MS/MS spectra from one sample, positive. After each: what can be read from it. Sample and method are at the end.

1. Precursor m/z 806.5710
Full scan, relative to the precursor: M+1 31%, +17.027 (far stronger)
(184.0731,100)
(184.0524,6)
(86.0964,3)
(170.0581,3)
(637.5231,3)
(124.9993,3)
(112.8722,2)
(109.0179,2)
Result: [M+H]+ of PC 38:6, C46H80NO8P (rule-based lipid annotation). Elutes at 667 s. Collision energy 30.

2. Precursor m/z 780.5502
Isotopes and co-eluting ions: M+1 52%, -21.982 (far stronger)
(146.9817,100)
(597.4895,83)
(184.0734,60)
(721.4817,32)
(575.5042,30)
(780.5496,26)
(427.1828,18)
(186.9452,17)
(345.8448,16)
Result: C42H80NNaO8P+; most likely C42H80NO8P as [M+Na]+. No structure assigned. Class: Glycerophospholipids. Estimated probability 0.95. Elutes at 667 s. Collision energy 30.

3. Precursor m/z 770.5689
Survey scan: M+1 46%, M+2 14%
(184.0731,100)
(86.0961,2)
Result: C43H81NO8P+; most likely C43H80NO8P as [M+H]+. No structure assigned. Class: Glycerophospholipids. Estimated probability 0.98. Elutes at 668 s. Collision energy 30.

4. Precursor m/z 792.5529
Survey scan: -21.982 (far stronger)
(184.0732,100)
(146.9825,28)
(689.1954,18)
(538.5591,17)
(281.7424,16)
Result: Ion formula C43H80NNaO8P+; adduct and structure open. Class: Glycerophospholipids. This ion alone may not settle the call. Estimated probability 0.97. Elutes at 668 s. Collision energy 30.

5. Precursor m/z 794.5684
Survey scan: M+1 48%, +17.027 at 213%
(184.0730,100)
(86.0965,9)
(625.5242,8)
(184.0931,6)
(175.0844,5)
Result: Assigned ions: 184.0730 C5H15NO4P+, 86.0965 C5H12N+. Ion formula C45H81NO8P+; adduct and structure open. Class: Glycerophospholipids. Estimated probability 0.94. Elutes at 667 s. Collision energy 30.

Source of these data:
Organism: Caenorhabditis elegans
Mass spectrometer: Thermo Orbitrap ID-X Tribrid
Material: whole worms (day 1 adults)
Genotype: wild type
Time: day 1 adult
Medium: NGM plates with OP50, 51 mM NaCl
Method: positive mode lipidomics, C18
Run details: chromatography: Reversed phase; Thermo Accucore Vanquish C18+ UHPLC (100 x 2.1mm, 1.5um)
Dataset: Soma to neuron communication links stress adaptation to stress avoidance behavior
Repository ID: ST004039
